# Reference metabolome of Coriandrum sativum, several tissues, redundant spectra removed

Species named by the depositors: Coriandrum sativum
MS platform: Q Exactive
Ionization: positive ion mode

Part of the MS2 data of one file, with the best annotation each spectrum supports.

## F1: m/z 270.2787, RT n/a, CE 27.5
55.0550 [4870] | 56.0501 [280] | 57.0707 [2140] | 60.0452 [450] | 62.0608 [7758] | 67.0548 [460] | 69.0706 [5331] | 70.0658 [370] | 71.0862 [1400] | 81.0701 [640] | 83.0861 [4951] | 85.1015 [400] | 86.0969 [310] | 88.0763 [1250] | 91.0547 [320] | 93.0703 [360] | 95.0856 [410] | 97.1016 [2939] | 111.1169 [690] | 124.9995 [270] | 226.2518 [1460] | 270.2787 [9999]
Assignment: Likely formula C17H35NO ([M+H]+, ion C17H36NO+).
Peak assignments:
  270.2787: C17H36NO+ (precursor)
  111.1169: C8H15+
  97.1016: C7H13+
  95.0856: C7H11+
  93.0703: C7H9+
  88.0763: C4H10NO+
  85.1015: C6H13+
  83.0861: C6H11+
  81.0701: C6H9+
  71.0862: C5H11+
  70.0658: C4H8N+
  69.0706: C5H9+
  67.0548: C5H7+
  62.0608: C2H8NO+
  60.0452: C2H6NO+
  57.0707: C4H9+
  55.0550: C4H7+
Candidates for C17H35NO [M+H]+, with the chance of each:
  2-(pentadec-1-enylamino)ethanol, CCCCCCCCCCCCCC=CNCCO: 21%
  not listed: 79%

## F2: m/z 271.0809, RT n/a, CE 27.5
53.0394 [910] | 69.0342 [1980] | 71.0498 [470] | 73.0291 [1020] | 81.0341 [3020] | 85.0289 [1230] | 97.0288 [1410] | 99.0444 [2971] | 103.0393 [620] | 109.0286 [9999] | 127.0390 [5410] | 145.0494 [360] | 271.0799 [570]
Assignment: Ion formula C12H15O7+; adduct and structure open.
Peak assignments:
  271.0799: C12H15O7+ (precursor)
  127.0390: C6H7O3+
  109.0286: C6H5O2+
  103.0393: C4H7O3+
  99.0444: C5H7O2+
  97.0288: C5H5O2+
  85.0289: C4H5O2+
  81.0341: C5H5O+
  73.0291: C3H5O2+
  71.0498: C4H7O+
  69.0342: C4H5O+
  53.0394: C4H5+

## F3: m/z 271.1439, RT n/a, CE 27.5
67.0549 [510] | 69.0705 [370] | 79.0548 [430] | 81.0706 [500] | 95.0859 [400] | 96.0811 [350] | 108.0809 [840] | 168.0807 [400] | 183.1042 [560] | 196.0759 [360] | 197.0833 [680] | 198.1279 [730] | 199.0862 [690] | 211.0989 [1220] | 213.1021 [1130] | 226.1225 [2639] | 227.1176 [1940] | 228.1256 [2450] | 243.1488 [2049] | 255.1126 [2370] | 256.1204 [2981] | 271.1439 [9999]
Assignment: Likely formula C16H18N2O2 ([M+H]+, ion C16H19N2O2+).
Peak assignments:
  271.1439: C16H19N2O2+ (precursor)
  256.1204: C15H16N2O2+•
  255.1126: C15H15N2O2+ (CH4 lost)
  243.1488: C15H19N2O+ (CO lost)
  228.1256: C14H16N2O+•
  227.1176: C14H15N2O+ (C2H4O lost)
  226.1225: C15H16NO+ (CH3NO lost)
  213.1021: C13H13N2O+ (C3H6O lost)
  211.0989: C14H13NO+•
  199.0862: C12H11N2O+ (C4H8O lost)
  198.1279: C14H16N+ (C2H3NO2 lost)
  197.0833: C13H11NO+•
  196.0759: C13H10NO+ (C3H9NO lost)
  183.1042: C13H13N+•
  168.0807: C12H10N+
  108.0809: C7H10N+
  96.0811: C6H10N+
  95.0859: C7H11+
  81.0706: C6H9+
  79.0548: C6H7+
  69.0705: C5H9+
  67.0549: C5H7+

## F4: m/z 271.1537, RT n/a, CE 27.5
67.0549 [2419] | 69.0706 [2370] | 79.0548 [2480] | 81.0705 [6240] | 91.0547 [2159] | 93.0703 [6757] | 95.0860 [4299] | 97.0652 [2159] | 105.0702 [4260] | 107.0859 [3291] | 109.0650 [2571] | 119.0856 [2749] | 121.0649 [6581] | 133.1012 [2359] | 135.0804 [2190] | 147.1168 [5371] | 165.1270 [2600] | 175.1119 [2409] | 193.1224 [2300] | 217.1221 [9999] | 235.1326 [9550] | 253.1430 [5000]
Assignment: Ion formula C14H23O5+; adduct and structure open.
Peak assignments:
  253.1430: C14H21O4+ (H2O lost)
  235.1326: C14H19O3+ (2 H2O lost)
  217.1221: C14H17O2+ (3 H2O lost)
  193.1224: C12H17O2+ (C2H6O3 lost)
  175.1119: C12H15O+ (C2H8O4 lost)
  165.1270: C11H17O+
  147.1168: C11H15+
  135.0804: C9H11O+
  133.1012: C10H13+
  121.0649: C8H9O+
  119.0856: C9H11+
  109.0650: C7H9O+
  107.0859: C8H11+
  105.0702: C8H9+
  97.0652: C6H9O+
  95.0860: C7H11+
  93.0703: C7H9+
  91.0547: C7H7+
  81.0705: C6H9+
  79.0548: C6H7+
  69.0706: C5H9+
  67.0549: C5H7+

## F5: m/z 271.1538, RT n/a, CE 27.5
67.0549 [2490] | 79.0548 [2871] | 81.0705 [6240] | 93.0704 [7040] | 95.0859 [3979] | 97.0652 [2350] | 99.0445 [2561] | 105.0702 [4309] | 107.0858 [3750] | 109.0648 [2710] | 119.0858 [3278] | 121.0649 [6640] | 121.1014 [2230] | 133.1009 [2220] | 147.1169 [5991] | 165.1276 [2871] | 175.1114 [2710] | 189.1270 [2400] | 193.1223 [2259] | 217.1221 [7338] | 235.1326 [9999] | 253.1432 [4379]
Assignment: Ion formula C14H23O5+; adduct and structure open.
Peak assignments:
  253.1432: C14H21O4+ (H2O lost)
  235.1326: C14H19O3+ (2 H2O lost)
  217.1221: C14H17O2+ (3 H2O lost)
  193.1223: C12H17O2+ (C2H6O3 lost)
  189.1270: C13H17O+ (CH6O4 lost)
  175.1114: C12H15O+ (C2H8O4 lost)
  165.1276: C11H17O+
  147.1169: C11H15+
  133.1009: C10H13+
  121.1014: C9H13+
  121.0649: C8H9O+
  119.0858: C9H11+
  109.0648: C7H9O+
  107.0858: C8H11+
  105.0702: C8H9+
  99.0445: C5H7O2+
  97.0652: C6H9O+
  95.0859: C7H11+
  93.0704: C7H9+
  81.0705: C6H9+
  79.0548: C6H7+
  67.0549: C5H7+

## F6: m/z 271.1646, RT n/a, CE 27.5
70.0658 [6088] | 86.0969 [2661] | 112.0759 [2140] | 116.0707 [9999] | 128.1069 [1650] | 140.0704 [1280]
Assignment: Likely formula C13H22N2O4 ([M+H]+, ion C13H23N2O4+). Likely class: Carboxylic acids and derivatives.
Peak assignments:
  140.0704: C7H10NO2+
  128.1069: C7H14NO+
  116.0707: C5H10NO2+
  112.0759: C6H10NO+
  86.0969: C5H12N+
  70.0658: C4H8N+
Candidates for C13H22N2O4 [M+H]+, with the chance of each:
  CC(=O)NC(CC(C)C)C(=O)N1CCCC1C(=O)O: 10%
  CCC(C)C(NC(C)=O)C(=O)N1CCCC1C(=O)O (in silico): 7%
  not listed: 83%

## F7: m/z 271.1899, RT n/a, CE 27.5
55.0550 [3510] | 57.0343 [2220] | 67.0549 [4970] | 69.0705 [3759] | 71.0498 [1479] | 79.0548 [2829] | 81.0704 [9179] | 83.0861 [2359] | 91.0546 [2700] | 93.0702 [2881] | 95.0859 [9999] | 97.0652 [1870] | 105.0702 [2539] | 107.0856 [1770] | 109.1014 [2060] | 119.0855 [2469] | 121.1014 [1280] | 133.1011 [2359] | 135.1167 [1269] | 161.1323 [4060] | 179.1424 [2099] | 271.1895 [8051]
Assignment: Ion formula C15H27O4+; adduct and structure open.
Peak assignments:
  271.1895: C15H27O4+ (precursor)
  179.1424: C12H19O+ (C3H8O3 lost)
  161.1323: C12H17+
  135.1167: C10H15+
  133.1011: C10H13+
  121.1014: C9H13+
  119.0855: C9H11+
  109.1014: C8H13+
  107.0856: C8H11+
  105.0702: C8H9+
  97.0652: C6H9O+
  95.0859: C7H11+
  93.0702: C7H9+
  91.0546: C7H7+
  83.0861: C6H11+
  81.0704: C6H9+
  79.0548: C6H7+
  71.0498: C4H7O+
  69.0705: C5H9+
  67.0549: C5H7+
  57.0343: C3H5O+
  55.0550: C4H7+

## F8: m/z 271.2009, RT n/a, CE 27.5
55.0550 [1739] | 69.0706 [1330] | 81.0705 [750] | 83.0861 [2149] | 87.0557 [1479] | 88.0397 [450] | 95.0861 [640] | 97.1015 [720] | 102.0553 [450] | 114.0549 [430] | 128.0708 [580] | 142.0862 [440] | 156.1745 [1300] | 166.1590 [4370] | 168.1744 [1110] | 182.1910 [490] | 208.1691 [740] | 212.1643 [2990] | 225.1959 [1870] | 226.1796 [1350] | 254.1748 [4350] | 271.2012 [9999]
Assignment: Likely formula C14H26N2O3 ([M+H]+, ion C14H27N2O3+). Likely class: Carboxylic acids and derivatives.
Peak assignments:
  271.2012: C14H27N2O3+ (precursor)
  254.1748: C14H24NO3+ (NH3 lost)
  226.1796: C13H24NO2+ (CH3NO lost)
  225.1959: C13H25N2O+ (CH2O2 lost)
  212.1643: C12H22NO2+ (C2H5NO lost)
  208.1691: C13H22NO+ (CH5NO2 lost)
  182.1910: C12H24N+ (C2H3NO3 lost)
  168.1744: C11H22N+
  166.1590: C11H20N+
  156.1745: C10H22N+
  142.0862: C7H12NO2+
  128.0708: C6H10NO2+
  114.0549: C5H8NO2+
  102.0553: C4H8NO2+
  97.1015: C7H13+
  95.0861: C7H11+
  88.0397: C3H6NO2+
  87.0557: C3H7N2O+
  83.0861: C6H11+
  81.0705: C6H9+
  69.0706: C5H9+
  55.0550: C4H7+
Candidates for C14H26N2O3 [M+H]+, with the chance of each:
  CCCCCCCC=CCNC(CC(N)=O)C(=O)O (in silico): 15%
  not listed: 85%
